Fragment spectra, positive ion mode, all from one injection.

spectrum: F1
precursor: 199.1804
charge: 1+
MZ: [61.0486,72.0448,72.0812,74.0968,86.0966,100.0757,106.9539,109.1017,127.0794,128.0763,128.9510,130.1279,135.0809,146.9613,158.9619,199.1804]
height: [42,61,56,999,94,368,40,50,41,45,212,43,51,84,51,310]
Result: Likely formula C11H22N2O ([M+H]+, ion C11H23N2O+). Estimated probability 0.95. Retention time: 1.7 min.
Peaks:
  m/z 199.1804 precursor
  m/z 109.1017 C8H13+ (loss of C3H10N2O)
  m/z 100.0757 C5H10NO+ (loss of C6H13N)
  m/z 86.0966 C5H12N+
  m/z 74.0968 C4H12N+
  m/z 72.0812 C4H10N+
  m/z 72.0448 C3H6NO+
Chance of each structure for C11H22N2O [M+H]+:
  3-cyclohexyl-1,1-diethylurea, CCN(CC)C(=O)NC1CCCCC1 (0.18)
  something else (0.82)

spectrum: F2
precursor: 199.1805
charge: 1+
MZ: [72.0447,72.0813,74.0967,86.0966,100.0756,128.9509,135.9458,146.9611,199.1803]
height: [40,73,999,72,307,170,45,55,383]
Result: Likely formula C11H22N2O ([M+H]+, ion C11H23N2O+). Likely class: Organic carbonic acids and derivatives. Estimated probability 0.97. Retention time: 2.2 min.
Peaks:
  m/z 199.1803 precursor
  m/z 100.0756 C5H10NO+ (loss of C6H13N)
  m/z 86.0966 C5H12N+
  m/z 74.0967 C4H12N+
  m/z 72.0813 C4H10N+
  m/z 72.0447 C3H6NO+
Chance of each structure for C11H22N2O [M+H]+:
  3-cyclohexyl-1,1-diethylurea, CCN(CC)C(=O)NC1CCCCC1 (0.18)
  something else (0.82)

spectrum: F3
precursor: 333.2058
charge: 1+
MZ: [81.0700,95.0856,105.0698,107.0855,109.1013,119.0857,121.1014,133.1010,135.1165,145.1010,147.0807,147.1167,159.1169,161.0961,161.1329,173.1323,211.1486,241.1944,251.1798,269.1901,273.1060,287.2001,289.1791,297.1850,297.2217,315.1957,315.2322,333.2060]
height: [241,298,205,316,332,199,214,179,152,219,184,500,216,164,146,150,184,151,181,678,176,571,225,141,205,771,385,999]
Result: Likely formula C20H28O4 ([M+H]+, ion C20H29O4+). Estimated probability 0.92. Retention time: 4.5 min.
Peaks:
  m/z 333.2060 precursor
  m/z 315.1957 C20H27O3+ (loss of H2O)
  m/z 297.1850 C20H25O2+ (loss of 2 H2O)
  m/z 289.1791 C18H25O3+ (loss of C2H4O)
  m/z 287.2001 C19H27O2+ (loss of CH2O2)
  m/z 269.1901 C19H25O+ (loss of CH2O2 + H2O)
  m/z 251.1798 C19H23+ (loss of CH6O4)
  m/z 241.1944 C18H25+ (loss of C2H4O4)
  m/z 211.1486 C16H19+
  m/z 173.1323 C13H17+
  m/z 161.1329 C12H17+
  m/z 161.0961 C11H13O+
  m/z 159.1169 C12H15+
  m/z 147.1167 C11H15+
  m/z 147.0807 C10H11O+
  m/z 145.1010 C11H13+
  m/z 135.1165 C10H15+
  m/z 133.1010 C10H13+
  m/z 121.1014 C9H13+
  m/z 119.0857 C9H11+
  m/z 109.1013 C8H13+
  m/z 107.0855 C8H11+
  m/z 105.0698 C8H9+
  m/z 95.0856 C7H11+
  m/z 81.0700 C6H9+

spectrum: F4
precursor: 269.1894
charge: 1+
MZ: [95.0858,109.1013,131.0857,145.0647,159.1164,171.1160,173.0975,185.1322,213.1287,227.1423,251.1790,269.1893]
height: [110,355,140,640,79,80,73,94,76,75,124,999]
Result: Tentative composition C19H25O+. Estimated probability 0.65. Retention time: 5.0 min.
Peaks:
  m/z 269.1893 precursor
  m/z 251.1790 C19H23+ (loss of H2O)
  m/z 227.1423 C16H19O+ (loss of C3H6)
  m/z 185.1322 C14H17+ (loss of C5H8O)
  m/z 159.1164 C12H15+
  m/z 145.0647 C10H9O+
  m/z 131.0857 C10H11+
  m/z 109.1013 C8H13+
  m/z 95.0858 C7H11+

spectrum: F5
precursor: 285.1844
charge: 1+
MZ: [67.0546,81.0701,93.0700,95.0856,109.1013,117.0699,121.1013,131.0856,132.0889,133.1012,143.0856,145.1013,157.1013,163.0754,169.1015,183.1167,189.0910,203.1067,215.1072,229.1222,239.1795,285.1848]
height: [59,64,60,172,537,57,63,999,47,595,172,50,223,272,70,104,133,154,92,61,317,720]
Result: Composition C19H25O2+; not identified further. Estimated probability 1.00. Retention time: 5.2 min.
Peaks:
  m/z 285.1848 precursor
  m/z 239.1795 C18H23+ (loss of CH2O2)
  m/z 229.1222 C15H17O2+ (loss of C4H8)
  m/z 215.1072 C14H15O2+ (loss of C5H10)
  m/z 203.1067 C13H15O2+ (loss of C6H10)
  m/z 189.0910 C12H13O2+ (loss of C7H12)
  m/z 183.1167 C14H15+
  m/z 169.1015 C13H13+
  m/z 163.0754 C10H11O2+
  m/z 157.1013 C12H13+
  m/z 145.1013 C11H13+
  m/z 143.0856 C11H11+
  m/z 133.1012 C10H13+
  m/z 131.0856 C10H11+
  m/z 121.1013 C9H13+
  m/z 117.0699 C9H9+
  m/z 109.1013 C8H13+
  m/z 95.0856 C7H11+
  m/z 93.0700 C7H9+
  m/z 81.0701 C6H9+
  m/z 67.0546 C5H7+

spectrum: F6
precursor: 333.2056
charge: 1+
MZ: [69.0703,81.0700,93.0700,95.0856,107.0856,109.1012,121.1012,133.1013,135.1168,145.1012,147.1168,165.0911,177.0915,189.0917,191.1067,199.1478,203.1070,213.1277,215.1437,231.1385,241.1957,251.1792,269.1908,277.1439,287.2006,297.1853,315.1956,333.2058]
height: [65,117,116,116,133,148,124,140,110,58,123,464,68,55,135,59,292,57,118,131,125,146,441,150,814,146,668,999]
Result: Likely formula C20H28O4 ([M+H]+, ion C20H29O4+). Estimated probability 0.92. Retention time: 5.2 min.
Peaks:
  m/z 333.2058 precursor
  m/z 315.1956 C20H27O3+ (loss of H2O)
  m/z 297.1853 C20H25O2+ (loss of 2 H2O)
  m/z 287.2006 C19H27O2+ (loss of CH2O2)
  m/z 277.1439 C16H21O4+ (loss of C4H8)
  m/z 269.1908 C19H25O+ (loss of CH2O2 + H2O)
  m/z 251.1792 C19H23+ (loss of CH6O4)
  m/z 241.1957 C18H25+ (loss of C2H4O4)
  m/z 231.1385 C15H19O2+
  m/z 215.1437 C15H19O+
  m/z 213.1277 C15H17O+
  m/z 203.1070 C13H15O2+
  m/z 199.1478 C15H19+
  m/z 191.1067 C12H15O2+
  m/z 189.0917 C12H13O2+
  m/z 177.0915 C11H13O2+
  m/z 165.0911 C10H13O2+
  m/z 147.1168 C11H15+
  m/z 145.1012 C11H13+
  m/z 135.1168 C10H15+
  m/z 133.1013 C10H13+
  m/z 121.1012 C9H13+
  m/z 109.1012 C8H13+
  m/z 107.0856 C8H11+
  m/z 95.0856 C7H11+
  m/z 93.0700 C7H9+
  m/z 81.0700 C6H9+
  m/z 69.0703 C5H9+
Chance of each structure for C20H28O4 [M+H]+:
  pinusolidic acid, C=C1CCC2C(C)(C(=O)O)CCCC2(C)C1CCC1=CCOC1=O (0.35)
  something else (0.65)

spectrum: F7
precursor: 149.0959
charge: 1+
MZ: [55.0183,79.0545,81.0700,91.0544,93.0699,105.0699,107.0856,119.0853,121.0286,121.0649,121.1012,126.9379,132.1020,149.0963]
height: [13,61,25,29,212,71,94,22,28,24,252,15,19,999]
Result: Composition C10H13O+; not identified further. Estimated probability 1.00. Retention time: 5.3 min.
Peaks:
  m/z 149.0963 precursor
  m/z 121.1012 C9H13+ (loss of CO)
  m/z 121.0649 C8H9O+ (loss of C2H4)
  m/z 119.0853 C9H11+ (loss of CH2O)
  m/z 107.0856 C8H11+ (loss of C2H2O)
  m/z 105.0699 C8H9+ (loss of C2H4O)
  m/z 93.0699 C7H9+ (loss of C3H4O)
  m/z 91.0544 C7H7+ (loss of C3H6O)
  m/z 81.0700 C6H9+ (loss of C4H4O)
  m/z 79.0545 C6H7+ (loss of C4H6O)
  m/z 55.0183 C3H3O+ (loss of C7H10)

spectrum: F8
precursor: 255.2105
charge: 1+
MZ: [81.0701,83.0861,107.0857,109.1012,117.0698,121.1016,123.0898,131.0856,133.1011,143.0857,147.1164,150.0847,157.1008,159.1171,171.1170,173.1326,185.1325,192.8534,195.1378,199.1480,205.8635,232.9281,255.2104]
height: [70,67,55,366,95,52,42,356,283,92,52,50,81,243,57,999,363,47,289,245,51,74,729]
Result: Composition C19H27+; not identified further. Estimated probability 1.00. Retention time: 5.4 min.
Peaks:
  m/z 255.2104 precursor
  m/z 199.1480 C15H19+ (loss of C4H8)
  m/z 185.1325 C14H17+ (loss of C5H10)
  m/z 173.1326 C13H17+ (loss of C6H10)
  m/z 171.1170 C13H15+ (loss of C6H12)
  m/z 159.1171 C12H15+ (loss of C7H12)
  m/z 157.1008 C12H13+ (loss of C7H14)
  m/z 147.1164 C11H15+
  m/z 143.0857 C11H11+
  m/z 133.1011 C10H13+
  m/z 131.0856 C10H11+
  m/z 121.1016 C9H13+
  m/z 117.0698 C9H9+
  m/z 109.1012 C8H13+
  m/z 107.0857 C8H11+
  m/z 83.0861 C6H11+
  m/z 81.0701 C6H9+
Chance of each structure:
  18-Norabieta-8,11,13-trien-4-ol, CC(C)c1ccc2c(c1)CCC1C(C)(O)CCCC21C as [M+H-H2O]+ (0.21)
  C=C1CCCC2(C)c3ccc(C(C)C)cc3CCC12 as [M+H]+ (0.17)
  CC1=CCC2(C)c3ccc(C(C)C)cc3CCC2C1 as [M+H]+ (0.04)
  something else (0.58)

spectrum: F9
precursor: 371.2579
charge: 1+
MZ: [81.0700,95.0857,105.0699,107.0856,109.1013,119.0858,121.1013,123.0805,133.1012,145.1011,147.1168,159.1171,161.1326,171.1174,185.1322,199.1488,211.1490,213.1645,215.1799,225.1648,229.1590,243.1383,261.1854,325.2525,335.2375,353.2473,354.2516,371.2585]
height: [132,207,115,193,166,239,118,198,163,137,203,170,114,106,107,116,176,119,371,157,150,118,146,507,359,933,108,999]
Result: Composition C24H35O3+; not identified further. Estimated probability 1.00. Retention time: 5.4 min.
Peaks:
  m/z 371.2585 precursor
  m/z 353.2473 C24H33O2+ (loss of H2O)
  m/z 335.2375 C24H31O+ (loss of 2 H2O)
  m/z 325.2525 C23H33O+ (loss of CH2O2)
  m/z 261.1854 C17H25O2+
  m/z 243.1383 C16H19O2+
  m/z 229.1590 C16H21O+
  m/z 225.1648 C17H21+
  m/z 215.1799 C16H23+
  m/z 213.1645 C16H21+
  m/z 211.1490 C16H19+
  m/z 199.1488 C15H19+
  m/z 185.1322 C14H17+
  m/z 171.1174 C13H15+
  m/z 161.1326 C12H17+
  m/z 159.1171 C12H15+
  m/z 147.1168 C11H15+
  m/z 145.1011 C11H13+
  m/z 133.1012 C10H13+
  m/z 123.0805 C8H11O+
  m/z 121.1013 C9H13+
  m/z 119.0858 C9H11+
  m/z 109.1013 C8H13+
  m/z 107.0856 C8H11+
  m/z 105.0699 C8H9+
  m/z 95.0857 C7H11+
  m/z 81.0700 C6H9+

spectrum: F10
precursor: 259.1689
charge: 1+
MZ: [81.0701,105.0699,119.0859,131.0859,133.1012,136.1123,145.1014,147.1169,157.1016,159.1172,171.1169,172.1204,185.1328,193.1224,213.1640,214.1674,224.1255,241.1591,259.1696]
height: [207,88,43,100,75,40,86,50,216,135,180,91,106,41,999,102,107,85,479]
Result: Composition C17H23O2+; not identified further. Estimated probability 1.00. Retention time: 5.4 min.
Peaks:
  m/z 259.1696 precursor
  m/z 241.1591 C17H21O+ (loss of H2O)
  m/z 213.1640 C16H21+ (loss of CH2O2)
  m/z 193.1224 C12H17O2+ (loss of C5H6)
  m/z 185.1328 C14H17+ (loss of C3H6O2)
  m/z 171.1169 C13H15+ (loss of C4H8O2)
  m/z 159.1172 C12H15+
  m/z 157.1016 C12H13+
  m/z 147.1169 C11H15+
  m/z 145.1014 C11H13+
  m/z 133.1012 C10H13+
  m/z 131.0859 C10H11+
  m/z 119.0859 C9H11+
  m/z 105.0699 C8H9+
  m/z 81.0701 C6H9+

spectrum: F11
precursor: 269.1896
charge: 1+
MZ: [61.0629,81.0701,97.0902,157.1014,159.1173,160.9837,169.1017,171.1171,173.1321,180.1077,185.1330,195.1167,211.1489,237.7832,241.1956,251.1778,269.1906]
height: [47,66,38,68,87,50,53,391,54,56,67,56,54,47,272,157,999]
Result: Composition C19H25O+; not identified further. Estimated probability 0.94. Retention time: 5.5 min.
Peaks:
  m/z 269.1906 precursor
  m/z 241.1956 C18H25+ (loss of CO)
  m/z 211.1489 C16H19+ (loss of C3H6O)
  m/z 195.1167 C15H15+ (loss of C4H10O)
  m/z 185.1330 C14H17+ (loss of C5H8O)
  m/z 173.1321 C13H17+ (loss of C6H8O)
  m/z 171.1171 C13H15+ (loss of C6H10O)
  m/z 169.1017 C13H13+
  m/z 159.1173 C12H15+
  m/z 157.1014 C12H13+
  m/z 81.0701 C6H9+
Chance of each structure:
  Cc1ccc2c3c1CCCC3(C)CC(=O)C(C(C)C)=C2 as [M+H]+ (0.05)
  CC12CCC3C(CC=C4CC(O)CCC43C)C1C=CC2=O as [M+H-H2O]+ (0.04)
  CC12C=CC=C1C1=CCC3CC(=O)CCC3(C)C1CC2 as [M+H]+ (0.04)
  something else (0.87)

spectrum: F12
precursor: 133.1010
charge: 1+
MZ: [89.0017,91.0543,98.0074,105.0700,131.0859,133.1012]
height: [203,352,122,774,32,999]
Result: Composition C10H13+; not identified further. Estimated probability 1.00. Retention time: 5.6 min.
Peaks:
  m/z 133.1012 precursor
  m/z 105.0700 C8H9+ (loss of C2H4)
  m/z 91.0543 C7H7+ (loss of C3H6)

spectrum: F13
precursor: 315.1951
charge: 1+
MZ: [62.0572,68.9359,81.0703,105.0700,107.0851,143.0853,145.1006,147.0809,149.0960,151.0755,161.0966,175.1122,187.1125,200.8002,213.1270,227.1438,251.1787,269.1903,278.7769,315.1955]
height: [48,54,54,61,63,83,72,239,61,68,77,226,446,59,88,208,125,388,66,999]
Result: Composition C20H27O3+; not identified further. Estimated probability 1.00. Retention time: 5.7 min.
Peaks:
  m/z 315.1955 precursor
  m/z 269.1903 C19H25O+ (loss of CH2O2)
  m/z 251.1787 C19H23+ (loss of CH2O2 + H2O)
  m/z 227.1438 C16H19O+ (loss of C4H8O2)
  m/z 213.1270 C15H17O+
  m/z 187.1125 C13H15O+
  m/z 175.1122 C12H15O+
  m/z 161.0966 C11H13O+
  m/z 151.0755 C9H11O2+
  m/z 149.0960 C10H13O+
  m/z 147.0809 C10H11O+
  m/z 145.1006 C11H13+
  m/z 143.0853 C11H11+
  m/z 107.0851 C8H11+
  m/z 105.0700 C8H9+
  m/z 81.0703 C6H9+

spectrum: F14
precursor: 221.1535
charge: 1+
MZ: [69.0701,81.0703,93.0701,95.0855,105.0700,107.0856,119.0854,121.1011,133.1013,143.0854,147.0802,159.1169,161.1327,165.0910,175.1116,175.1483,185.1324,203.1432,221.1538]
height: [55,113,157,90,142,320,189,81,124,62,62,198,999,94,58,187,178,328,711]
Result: Likely formula C14H20O2 ([M+H]+, ion C14H21O2+). Estimated probability 0.86. Retention time: 5.8 min.
Peaks:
  m/z 221.1538 precursor
  m/z 203.1432 C14H19O+ (loss of H2O)
  m/z 185.1324 C14H17+ (loss of 2 H2O)
  m/z 175.1483 C13H19+ (loss of CH2O2)
  m/z 175.1116 C12H15O+ (loss of C2H6O)
  m/z 165.0910 C10H13O2+ (loss of C4H8)
  m/z 161.1327 C12H17+ (loss of C2H4O2)
  m/z 159.1169 C12H15+ (loss of C2H6O2)
  m/z 147.0802 C10H11O+ (loss of C4H10O)
  m/z 143.0854 C11H11+ (loss of C3H10O2)
  m/z 133.1013 C10H13+ (loss of C4H8O2)
  m/z 121.1011 C9H13+
  m/z 119.0854 C9H11+
  m/z 107.0856 C8H11+
  m/z 105.0700 C8H9+
  m/z 95.0855 C7H11+
  m/z 93.0701 C7H9+
  m/z 81.0703 C6H9+
  m/z 69.0701 C5H9+

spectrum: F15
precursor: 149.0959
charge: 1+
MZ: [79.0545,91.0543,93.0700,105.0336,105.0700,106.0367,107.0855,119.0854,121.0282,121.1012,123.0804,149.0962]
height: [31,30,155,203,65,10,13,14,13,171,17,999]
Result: Composition C10H13O+; not identified further. Estimated probability 1.00. Retention time: 5.8 min.
Peaks:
  m/z 149.0962 precursor
  m/z 123.0804 C8H11O+ (loss of C2H2)
  m/z 121.1012 C9H13+ (loss of CO)
  m/z 119.0854 C9H11+ (loss of CH2O)
  m/z 107.0855 C8H11+ (loss of C2H2O)
  m/z 105.0700 C8H9+ (loss of C2H4O)
  m/z 105.0336 C7H5O+ (loss of C3H8)
  m/z 93.0700 C7H9+ (loss of C3H4O)
  m/z 91.0543 C7H7+ (loss of C3H6O)
  m/z 79.0545 C6H7+ (loss of C4H6O)

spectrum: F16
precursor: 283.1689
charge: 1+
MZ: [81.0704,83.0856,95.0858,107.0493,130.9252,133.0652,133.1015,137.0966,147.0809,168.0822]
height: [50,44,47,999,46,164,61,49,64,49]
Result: Composition C19H23O2+; not identified further. Estimated probability 1.00. Retention time: 5.8 min.
Peaks:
  m/z 147.0809 C10H11O+
  m/z 137.0966 C9H13O+
  m/z 133.1015 C10H13+
  m/z 133.0652 C9H9O+
  m/z 107.0493 C7H7O+
  m/z 95.0858 C7H11+
  m/z 83.0856 C6H11+
  m/z 81.0704 C6H9+
Chance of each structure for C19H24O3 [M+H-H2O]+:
  Centrolobol, Oc1ccc(CCCCC(O)CCc2ccc(O)cc2)cc1 (0.10)
  something else (0.90)

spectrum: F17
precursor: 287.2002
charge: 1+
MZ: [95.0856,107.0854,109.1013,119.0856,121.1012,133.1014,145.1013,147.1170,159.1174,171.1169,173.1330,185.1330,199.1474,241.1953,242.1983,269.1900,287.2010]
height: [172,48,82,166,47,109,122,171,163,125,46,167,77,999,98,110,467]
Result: Composition C19H27O2+; not identified further. Estimated probability 1.00. Retention time: 5.9 min.
Peaks:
  m/z 287.2010 precursor
  m/z 269.1900 C19H25O+ (loss of H2O)
  m/z 241.1953 C18H25+ (loss of CH2O2)
  m/z 199.1474 C15H19+ (loss of C4H8O2)
  m/z 185.1330 C14H17+
  m/z 173.1330 C13H17+
  m/z 171.1169 C13H15+
  m/z 159.1174 C12H15+
  m/z 147.1170 C11H15+
  m/z 145.1013 C11H13+
  m/z 133.1014 C10H13+
  m/z 121.1012 C9H13+
  m/z 119.0856 C9H11+
  m/z 109.1013 C8H13+
  m/z 107.0854 C8H11+
  m/z 95.0856 C7H11+

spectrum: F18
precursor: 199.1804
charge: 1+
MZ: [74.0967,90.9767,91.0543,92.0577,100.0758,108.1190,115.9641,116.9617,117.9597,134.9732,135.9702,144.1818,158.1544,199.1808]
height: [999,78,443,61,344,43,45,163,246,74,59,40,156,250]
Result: Likely formula C11H22N2O ([M+H]+, ion C11H23N2O+). Estimated probability 0.94. Retention time: 6.0 min.
Peaks:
  m/z 199.1808 precursor
  m/z 158.1544 C9H20NO+ (loss of C2H3N)
  m/z 100.0758 C5H10NO+ (loss of C6H13N)
  m/z 91.0543 C7H7+
  m/z 74.0967 C4H12N+
Chance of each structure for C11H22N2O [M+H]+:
  3-cyclohexyl-1,1-diethylurea, CCN(CC)C(=O)NC1CCCCC1 (0.38)
  something else (0.62)

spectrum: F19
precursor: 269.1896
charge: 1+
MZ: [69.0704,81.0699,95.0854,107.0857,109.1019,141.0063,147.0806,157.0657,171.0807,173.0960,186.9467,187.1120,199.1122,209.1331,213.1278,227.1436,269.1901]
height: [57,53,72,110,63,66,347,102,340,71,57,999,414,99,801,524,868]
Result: Composition C19H25O+; not identified further. Likely class: Prenol lipids. Estimated probability 1.00. Retention time: 6.1 min.
Peaks:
  m/z 269.1901 precursor
  m/z 227.1436 C16H19O+ (loss of C3H6)
  m/z 213.1278 C15H17O+ (loss of C4H8)
  m/z 209.1331 C16H17+ (loss of C3H8O)
  m/z 199.1122 C14H15O+ (loss of C5H10)
  m/z 187.1120 C13H15O+ (loss of C6H10)
  m/z 173.0960 C12H13O+ (loss of C7H12)
  m/z 171.0807 C12H11O+ (loss of C7H14)
  m/z 157.0657 C11H9O+
  m/z 147.0806 C10H11O+
  m/z 109.1019 C8H13+
  m/z 107.0857 C8H11+
  m/z 95.0854 C7H11+
  m/z 81.0699 C6H9+
  m/z 69.0704 C5H9+

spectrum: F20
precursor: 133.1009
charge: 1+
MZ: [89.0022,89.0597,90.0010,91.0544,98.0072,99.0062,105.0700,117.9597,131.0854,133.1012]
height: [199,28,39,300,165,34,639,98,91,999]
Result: Composition C10H13+; not identified further. Estimated probability 1.00. Retention time: 6.3 min.
Peaks:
  m/z 133.1012 precursor
  m/z 105.0700 C8H9+ (loss of C2H4)
  m/z 91.0544 C7H7+ (loss of C3H6)

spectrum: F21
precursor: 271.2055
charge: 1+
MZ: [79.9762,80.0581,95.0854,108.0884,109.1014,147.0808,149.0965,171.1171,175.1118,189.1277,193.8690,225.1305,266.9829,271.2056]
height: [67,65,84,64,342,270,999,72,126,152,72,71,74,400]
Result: Composition C19H27O+; not identified further. Estimated probability 1.00. Retention time: 6.6 min.
Peaks:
  m/z 271.2056 precursor
  m/z 189.1277 C13H17O+ (loss of C6H10)
  m/z 175.1118 C12H15O+ (loss of C7H12)
  m/z 171.1171 C13H15+
  m/z 149.0965 C10H13O+
  m/z 147.0808 C10H11O+
  m/z 109.1014 C8H13+
  m/z 95.0854 C7H11+
Chance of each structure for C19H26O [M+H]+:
  C=C1CCCC2(C)c3ccc(C(C)C)c(O)c3CCC12 (0.05)
  CC1=CCCC2(C)c3cc(O)c(C(C)C)cc3CCC12 (0.05)
  something else (0.90)

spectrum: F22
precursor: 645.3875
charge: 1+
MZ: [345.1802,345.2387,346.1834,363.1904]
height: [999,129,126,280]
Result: Unknown. Retention time: 7.0 min.

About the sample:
Source: Rattus norvegicus
Acquired on: Q Exactive
Preparation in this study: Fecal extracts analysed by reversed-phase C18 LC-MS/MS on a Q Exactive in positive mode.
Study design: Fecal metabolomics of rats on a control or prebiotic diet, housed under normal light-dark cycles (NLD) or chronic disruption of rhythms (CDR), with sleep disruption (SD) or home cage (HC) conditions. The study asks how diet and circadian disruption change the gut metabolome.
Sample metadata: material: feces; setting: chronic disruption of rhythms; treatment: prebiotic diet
Dataset: ONR Primary - Rat - fecal
Accession: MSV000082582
